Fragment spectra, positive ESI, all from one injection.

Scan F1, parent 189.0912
- above 30% of base peak: 144.0444,147.0805 [C10H11O+],161.0961 [C11H13O+],189.0908 [precursor]
- 5-30%: 129.0699 [C10H9+],133.1012 [C10H13+],143.0856 [C11H11+],162.0998
- below 5%: 91.0542 [C7H7+],105.0699 [C8H9+],119.0856 [C9H11+],145.0648,148.0842,171.0804 [C12H11O+]
Annotation: The ion is C12H13O2+. Retention 189 s.

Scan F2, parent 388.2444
- above 30% of base peak: 97.1013 [C7H13+],141.0910 [C8H13O2+],282.1701 [C15H24NO4+],335.1965 [C18H27N2O4+]
- 5-30%: 69.0700 [C5H9+],113.0961 [C7H13O+],115.0867 [C5H11N2O+],123.0805 [C8H11O+],141.0660 [C6H9N2O2+],142.0863 [C7H12NO2+],165.1275 [C11H17O+],264.1595 [C15H22NO3+],353.2071 [C18H29N2O5+],371.2176 [C18H31N2O6+]
Annotation: Likely formula C18H30N2O6 ([M+NH4]+, ion C18H34N3O6+). Retention 190 s.

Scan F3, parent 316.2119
- above 30% of base peak: 109.1013 [C8H13+],133.1014 [C10H13+],147.1170 [C11H15+],156.1385 [C9H18NO+],173.0963 [C12H13O+],175.1120,193.1225,217.1588 [C15H21O+],245.1538 [C16H21O2+],263.1645 [C16H23O3+],270.0650,281.1750 [C16H25O4+],316.2108 [precursor]
- 5-30%: 185.1326 [C14H17+]
Annotation: The ion is C16H30NO5+. Retention 192 s.

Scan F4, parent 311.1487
- above 30% of base peak: 121.0649 [C8H9O+],311.1474 [precursor]
- 5-30%: 79.0543 [C6H7+],107.0492 [C7H7O+],149.0599 [C9H9O2+],163.0755 [C10H11O2+],167.0704 [C9H11O3+],229.1225 [C15H17O2+],257.1174 [C16H17O3+],275.1281 [C16H19O4+],287.0900,293.1369
- below 5%: 93.0700 [C7H9+],215.1067 [C14H15O2+]
Annotation: Likely formula C16H22O6 ([M+H]+, ion C16H23O6+). Retention 192 s.
Candidates for C16H22O6 [M+H]+, with the chance of each: 0.07 tetranor-PGJM, O=C(O)CCCCC(=O)CCC1C(=O)C=CC1CCC(=O)O; 0.06 tetranor-PGDM lactone, O=C(O)CCCCC(=O)CCC1C(=O)CC2OC(=O)CCC21; 0.05 O=C(O)CCCCC(=O)CCC1C=CC(=O)C1CCC(=O)O; 0.82 other

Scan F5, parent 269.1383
- above 30% of base peak: 81.0700 [C6H9+],107.0492 [C7H7O+],121.0651 [C8H9O+],123.1169 [C9H15+],135.0806 [C9H11O+],153.0547 [C8H9O3+],187.1120 [C13H15O+],202.1072,205.1228 [C13H17O2+],215.1070 [C14H15O2+],228.0609,233.1167 [C14H17O3+],246.0717,251.1291
Annotation: Likely formula C14H20O5 ([M+H]+, ion C14H21O5+). Retention 193 s.
Candidates for C14H20O5 [M+H]+, with the chance of each: 0.07 Pestalotiopyrolide B, CC1CCCC=CC(O)C2OC2C(O)C=CC(=O)O1; 0.05 5-[5-(4-carboxybutyl)furan-2-yl]pentanoic acid, O=C(O)CCCCc1ccc(CCCCC(=O)O)o1; 0.88 other

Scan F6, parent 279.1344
- above 30% of base peak: 148.0394 [C8H6NO2+],205.1337 [C12H17N2O+],233.1286 [C13H17N2O2+]
- 5-30%: 81.0700 [C6H9+],98.0965 [C6H12N+],108.0444 [C6H6NO+],120.0444 [C7H6NO+],149.0711 [C8H9N2O+],168.1021 [C9H14NO2+],177.0661 [C9H9N2O2+],234.1321,243.0653,256.0268,274.0376
Annotation: Best ion formula, uncertain: C14H19N2O4+. Retention 193 s.

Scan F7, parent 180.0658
- above 30% of base peak: 120.0444 [C7H6NO+]
- 5-30%: 56.9651,121.0478,121.0648 [C8H9O+],133.0650,135.0804,138.0551 [C7H8NO2+],152.1070,161.0596,162.0542 [C9H8NO2+],163.0752
- below 5%: 93.0699 [C7H9+],119.0856,180.0646 [precursor]
Annotation: Likely formula C9H9NO3 ([M+H]+, ion C9H10NO3+). Retention 196 s.
Candidates for C9H9NO3 [M+H]+, with the chance of each: 0.52 N-Acetylanthranilic acid, CC(=O)Nc1ccccc1C(=O)O; 0.07 1-(3-hydroxy-3H-2,1-benzoxazol-1-yl)ethanone, CC(=O)N1OC(O)c2ccccc21; 0.41 other

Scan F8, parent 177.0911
- above 30% of base peak: 91.0543 [C7H7+],119.0492 [C8H7O+],147.0805 [C10H11O+],159.0804 [C11H11O+],177.0908 [precursor]
- 5-30%: 58.0654,107.0855 [C8H11+],117.0699 [C9H9+],119.0856 [C9H11+],131.0856 [C10H11+],134.0964,149.0599 [C9H9O2+],150.0911,160.0751
Annotation: The ion is C11H13O2+. Retention 196 s.

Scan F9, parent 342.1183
- above 30% of base peak: 85.0284 [C4H5O2+],109.0285 [C6H5O2+],120.0444 [C7H6NO+],127.0390 [C6H7O3+],138.0551 [C7H8NO2+],210.0550 [C13H8NO2+],228.0656 [C13H10NO3+]
- 5-30%: 69.0336 [C4H5O+],81.0335 [C5H5O+],97.0285 [C5H5O2+],162.0550 [C9H8NO2+],187.0602 [C8H11O5+],246.0762 [C13H12NO4+],306.0971 [C15H16NO6+]
Annotation: Likely formula C15H19NO8 ([M+H]+, ion C15H20NO8+). Retention 197 s.
Candidates for C15H19NO8 [M+H]+, with the chance of each: 0.18 CC(=O)OCC1OC(Nc2ccccc2C(=O)O)C(O)C(O)C1O (in silico); 0.82 other

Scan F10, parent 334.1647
- above 30% of base peak: 121.0648 [C8H9O+],334.1654 [precursor]
- 5-30%: 79.0543 [C6H7+],81.0700 [C6H9+],83.0492 [C5H7O+],93.0699 [C7H9+],95.0492 [C6H7O+],105.0700 [C8H9+],107.0492 [C7H7O+],133.0649 [C9H9O+],135.0805 [C9H11O+],161.0597 [C10H9O2+],163.0727,164.0703 [C9H10NO2+]
Annotation: The ion is C18H24NO5+. Retention 197 s.

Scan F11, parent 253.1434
- above 30% of base peak: 171.1167 [C13H15+],199.1120 [C14H15O+],206.1540,217.1224 [C14H17O2+],234.1490,235.1321 [C14H19O3+]
- 5-30%: 121.0649 [C8H9O+],121.1012,133.0649 [C9H9O+],151.0391 [C8H7O3+],157.1013 [C12H13+],175.1119 [C12H15O+],189.1275 [C13H17O+],212.0767
Annotation: The ion is C14H21O4+. Retention 197 s.

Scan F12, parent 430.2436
- above 30% of base peak: 216.1231 [C10H18NO4+],430.2434 [precursor]
- 5-30%: 81.0699 [C6H9+],84.0808 [C5H10N+],102.0914 [C5H12NO+],115.0390 [C5H7O3+],123.1169 [C9H15+],159.0652 [C7H11O4+],217.1265
- below 5%: 99.0441,176.0918 [C7H14NO4+],242.1387 [C12H20NO4+]
Annotation: The ion is C21H36NO8+. Class: Carboxylic acids and derivatives. Retention 199 s.

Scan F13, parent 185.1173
- above 30% of base peak: 81.0699 [C6H9+],121.1012,123.1169 [C9H15+],167.1067 [C10H15O2+],185.1171 [precursor]
- 5-30%: 67.0544 [C5H7+],79.0543 [C6H7+],93.0699 [C7H9+],95.0856 [C7H11+],125.0598 [C7H9O2+],139.0755 [C8H11O2+],139.1118 [C9H15O+],149.0961 [C10H13O+],167.0704
Annotation: The ion is C10H17O3+. Retention 200 s.

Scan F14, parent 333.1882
- above 30% of base peak: 163.0727 [C6H7N6+],165.0885 [C6H9N6+],195.0991,225.1096
- 5-30%: 81.0700 [C6H9+],121.0649 [C8H9O+],123.1169,149.0598,177.0885 [C7H9N6+],202.1078 [C9H16NO4+],207.0989,239.1253 [C9H15N6O2+],255.1131,293.0572
Annotation: Likely formula C12H24N6O5 ([M+H]+, ion C12H25N6O5+). Retention 200 s.
Candidates for C12H24N6O5 [M+H]+, with the chance of each: 0.47 COCN(COC)c1nc(NCO)nc(N(COC)COC)n1; 0.30 COCNc1nc(N(CO)COC)nc(N(COC)COC)n1; 0.23 other

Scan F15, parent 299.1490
- above 30% of base peak: 69.0336 [C4H5O+],107.0856 [C8H11+],129.0547 [C6H9O3+],135.0805 [C9H11O+]
- 5-30%: 81.0699 [C6H9+],83.0491 [C5H7O+],85.0284 [C4H5O2+],111.0441 [C6H7O2+],116.1071,123.1168 [C9H15+],147.0652 [C6H11O4+],158.0247,165.0758 [C6H13O5+],202.1076
Annotation: Likely formula C15H22O6 ([M+H]+, ion C15H23O6+). Retention 201 s.
Candidates for C15H22O6 [M+H]+, with the chance of each: 0.14 Cc1ccc(C2OCC(O)C(C(O)C(O)CO)O2)cc1C; 0.11 Cc1ccc(C2OC(CO)C(O)C(C(O)CO)O2)cc1C; 0.05 Cc1ccc(C2OCC(O)C(C(O)C(O)CO)O2)c(C)c1; 0.70 other

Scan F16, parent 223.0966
- above 30% of base peak: 149.0234 [C8H5O3+],159.0805 [C11H11O+],163.0754 [C10H11O2+],187.0755 [C12H11O2+]
- 5-30%: 111.0441 [C6H7O2+],117.0699 [C9H9+],121.0649 [C8H9O+],131.0856 [C10H11+],145.0649 [C10H9O+],159.9692,177.0910 [C11H13O2+],181.0858 [C10H13O3+],205.0856 [C12H13O3+],223.0958 [precursor]
Annotation: The ion is C12H15O4+. Retention 203 s.

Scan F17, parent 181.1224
- above 30% of base peak: 107.0856 [C8H11+],111.0441 [C6H7O2+],121.1012,135.0806 [C9H11O+],135.1169 [C10H15+],145.1013 [C11H13+],163.1117 [C11H15O+],181.1217 [precursor]
- 5-30%: 55.0546 [C4H7+],81.0700 [C6H9+],93.0700 [C7H9+],95.0856 [C7H11+],121.0649 [C8H9O+],163.0750
Annotation: Likely formula C11H16O2 ([M+H]+, ion C11H17O2+). Retention 204 s.

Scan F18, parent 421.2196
- above 30% of base peak: 421.2198 [precursor]
- 5-30%: 403.2098 [C21H32NaO6+]
- below 5%: 197.0425 [C7H10NaO5+],237.0731 [C10H14NaO5+],247.1668 [C14H24NaO2+],261.1827 [C15H26NaO2+],300.0785,305.1711,331.1879 [C18H28NaO4+],375.2141 [C20H32NaO5+],376.2172,379.0547,385.1998,404.2131
Annotation: Likely formula C21H34O7 ([M+Na]+, ion C21H34NaO7+). Retention 207 s.

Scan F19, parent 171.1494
- above 30% of base peak: 72.0444 [C3H6NO+],89.0709 [C3H9N2O+],171.1491 [precursor]
- 5-30%: 55.0545 [C4H7+],83.0855 [C6H11+],97.1012 [C7H13+],107.0856 [C8H11+],125.0597,128.0620,135.0805,148.9770,153.0909
- below 5%: 111.0804 [C7H11O+],125.0961 [C8H13O+]
Annotation: Likely formula C9H18N2O ([M+H]+, ion C9H19N2O+). Retention 208 s.

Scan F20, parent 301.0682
- above 30% of base peak: 257.0786 [C13H14NaO4+],283.0579 [C14H12NaO5+],301.0683 [precursor]
- 5-30%: 243.0653 [C14H11O4+],258.0818,260.0918,265.0471
- below 5%: 120.0576,123.1168,163.0729,217.0860,242.0801,261.0764 [C14H13O5+],284.0610
Annotation: Likely formula C14H14O6 ([M+Na]+, ion C14H14NaO6+). Retention 209 s.
Candidates for C14H14O6 [M+Na]+, with the chance of each: 0.12 Alternarienonic acid, COc1cc(O)c(C(=O)O)c(C2=C(C)CC(O)C2=O)c1; 0.03 COc1cc(O)c2c(c1)C(C(=O)O)=C(C)CC(O)C2=O; 0.85 other

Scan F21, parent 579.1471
- above 30% of base peak: 257.0785 [C13H14NaO4+],301.0682 [C14H14NaO6+]
- 5-30%: 283.0577 [C14H12NaO5+],302.0716
- below 5%: 258.0818
Annotation: The ion is C28H28NaO12+. Retention 209 s.

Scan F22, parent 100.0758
- above 30% of base peak: 100.0756 [precursor]
- 5-30%: 55.0546 [C4H7+],57.0702 [C4H9+],83.0491 [C5H7O+]
- below 5%: 53.0026,53.0389,56.0579,58.0290 [C2H4NO+],58.0735,69.0336 [C4H5O+],72.0808 [C4H10N+],82.0651 [C5H8N+],84.0525
Annotation: The ion is C5H10NO+. Retention 210 s.

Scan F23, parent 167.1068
- above 30% of base peak: 79.0543 [C6H7+],93.0699 [C7H9+],107.0856 [C8H11+],121.1012,125.0598 [C7H9O2+],149.0961 [C10H13O+],167.1066 [precursor]
- 5-30%: 81.0699 [C6H9+],84.9597,97.0649 [C6H9O+],111.0441 [C6H7O2+],123.0805 [C8H11O+],123.1168 [C9H15+],149.0600
Annotation: Likely formula C10H14O2 ([M+H]+, ion C10H15O2+). Retention 211 s.
Candidates for C10H14O2 [M+H]+, with the chance of each: 0.20 Perillic acid, C=C(C)C1CC=C(C(=O)O)CC1; 0.06 myrtenic acid, CC1(C)C2CC=C(C(=O)O)C1C2; 0.74 other

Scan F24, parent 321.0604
- above 30% of base peak: 231.0652 [C13H11O4+],257.0445 [C14H9O5+],303.0498 [C15H11O7+]
- 5-30%: 203.0703 [C12H11O3+],232.0686,243.0652 [C14H11O4+],259.0602 [C14H11O5+],275.0554 [C14H11O6+],277.0705 [C14H13O6+],304.0533
- below 5%: 123.1168,143.0942,202.1074,260.0917
Annotation: Likely formula C15H12O8 ([M+H]+, ion C15H13O8+). Class: Benzene and substituted derivatives. Retention 211 s.
Candidates for C15H12O8 [M+H]+, with the chance of each: 0.30 alternarian acid, COc1cc(O)c(C(=O)O)c(-c2c(C)cc(C(=O)O)oc2=O)c1; 0.07 Alternatain B, COc1cc(O)c(C(=O)O)c(-c2cc(=O)oc(C(=O)O)c2C)c1; 0.04 COc1cc(O)c(C(=O)O)c(-c2c(C)cc(=O)oc2C(=O)O)c1; 0.04 COc1cc(O)cc(-c2c(C)cc(C(=O)O)oc2=O)c1C(=O)O; 0.03 COc1cc(O)c2c(=O)oc(C(=O)O)c(C(C)=CC(=O)O)c2c1; 0.52 other

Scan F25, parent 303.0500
- above 30% of base peak: 231.0652 [C13H11O4+],257.0445 [C14H9O5+],303.0499 [precursor]
- 5-30%: 203.0702 [C12H11O3+],232.0686,259.0602 [C14H11O5+],275.0552 [C14H11O6+]
- below 5%: 113.0598,243.0652,258.0473,260.0918,261.0748
Annotation: The ion is C15H11O7+. Retention 212 s.

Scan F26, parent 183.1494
- above 30% of base peak: 72.0809 [C4H10N+],100.0757 [C5H10NO+]
- 5-30%: 57.0702 [C4H9+],83.0492 [C5H7O+],139.0755,156.1384 [C9H18NO+]
- below 5%: 55.0546,73.0842,84.0808,85.0648,101.0790,125.0597,167.0703,183.1493 [precursor]
Annotation: The ion is C10H19N2O+. Retention 212 s.

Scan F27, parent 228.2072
- above 30% of base peak: 72.0809 [C4H10N+],156.1384 [C9H18NO+],183.1493 [C10H19N2O+]
- 5-30%: 57.0703 [C4H9+],67.0544 [C5H7+],81.0698 [C6H9+],109.1010 [C8H13+],113.9635,210.1488
- below 5%: 133.1010,163.1115,193.1224,199.9747,210.1155
Annotation: The ion is C12H26N3O+. Retention 212 s.

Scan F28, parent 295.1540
- above 30% of base peak: 109.0648 [C7H9O+],121.0648 [C8H9O+],137.0597 [C8H9O2+],149.0597 [C9H9O2+],259.1329 [C16H19O3+],295.1537 [precursor]
- 5-30%: 93.0699 [C7H9+],107.0491 [C7H7O+],147.0804 [C10H11O+],163.0753 [C10H11O2+],167.0703 [C9H11O3+],175.0753 [C11H11O2+],241.1223 [C16H17O2+],277.1433 [C16H21O4+]
Annotation: The ion is C16H23O5+. Retention 213 s.

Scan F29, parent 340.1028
- above 30% of base peak: 219.0652 [C12H11O4+],261.0758 [C14H13O5+],263.0551 [C13H11O6+],305.0655 [C15H13O7+]
- 5-30%: 191.0705 [C11H11O3+],213.0548 [C13H9O3+],217.0859 [C13H13O3+],243.0652 [C14H11O4+],245.0444 [C13H9O5+],262.0794,269.0444 [C15H9O5+],287.0550 [C15H11O6+],306.0693,323.0761 [C15H15O8+]
Annotation: Likely formula C15H14O8 ([M+NH4]+, ion C15H18NO8+). Retention 213 s.
Candidates for C15H14O8 [M+NH4]+, with the chance of each: 0.30 COc1cc(O)c(C(=O)O)c(C2=CC(=O)OC2(C)CC(=O)O)c1; 0.16 COc1cc(O)c2c(c1)C1(CC(=O)O)OC(=O)CC1(C)OC2=O; 0.14 COc1cc(O)c2c(c1)C(=CC(=O)O)C(C)(CC(=O)O)OC2=O; 0.06 COc1cc(O)c2c(c1)C1(CC(=O)OC1(C)CC(=O)O)OC2=O; 0.34 other

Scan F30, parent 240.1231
- above 30% of base peak: 198.1126 [C10H16NO3+],212.1282 [C11H18NO3+]
- 5-30%: 142.0499 [C6H8NO3+],148.1121 [C10H14N+],153.0910 [C9H13O2+],163.0753 [C10H11O2+],166.1227 [C10H16NO+],181.0861 [C10H13O3+],194.1178 [C11H16NO2+],199.1158,240.1234 [precursor]
- below 5%: 125.0233 [C6H5O3+],134.0965 [C9H12N+],159.0805
Annotation: The ion is C12H18NO4+. Retention 213 s.

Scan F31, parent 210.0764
- above 30% of base peak: 146.0601 [C9H8NO+],150.0550 [C8H8NO2+],174.0551 [C10H8NO2+],192.0656 [C10H10NO3+],210.0755 [precursor]
- 5-30%: 130.0652 [C9H8N+],132.0445 [C8H6NO+],154.0499 [C7H8NO3+]
- below 5%: 112.0394 [C5H6NO2+],147.0636,151.0392 [C8H7O3+],168.0649,175.0589,193.0691
Annotation: Likely formula C10H11NO4 ([M+H]+, ion C10H12NO4+). Retention 214 s.

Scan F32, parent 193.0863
- above 30% of base peak: 175.0754 [C11H11O2+],193.0859 [precursor]
- 5-30%: 133.1013,136.0698,146.0601,147.0805 [C10H11O+],148.0393,174.0551,176.0795
- below 5%: 72.0808,91.0542,145.0755,147.1169,175.1111
Annotation: Likely formula C11H12O3 ([M+H]+, ion C11H13O3+). Retention 215 s.

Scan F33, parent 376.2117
- above 30% of base peak: 376.2118 [precursor]
- 5-30%: 330.2063 [C20H28NO3+]
- below 5%: 135.1041,161.1200 [C11H15N+•],162.0913 [C10H12NO+],175.0867,203.0818,221.0923,244.1694 [C16H22NO+],274.1438 [C16H20NO3+],320.1500 [C17H22NO5+],331.2103,358.2017 [C21H28NO4+],359.1472
Annotation: Best ion formula, uncertain: C21H30NO5+. Retention 216 s.
Candidates for C21H29NO5 [M+H]+, with the chance of each: 0.20 CCC1C2C(CCCN3C(C4CCC(=O)O4)CCC23)OC12C=C(C)C(=O)O2; 0.80 other

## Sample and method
Organism: Alternaria
Instrument: Q Exactive
Preparation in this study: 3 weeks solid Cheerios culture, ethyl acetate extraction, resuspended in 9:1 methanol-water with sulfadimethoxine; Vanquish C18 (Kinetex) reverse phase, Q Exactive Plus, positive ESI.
Material: fungal culture extract
Extract: ethyl acetate
Time: 3 weeks
Method: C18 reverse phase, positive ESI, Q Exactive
Study: Chemical and Genetic Fungal Diversity
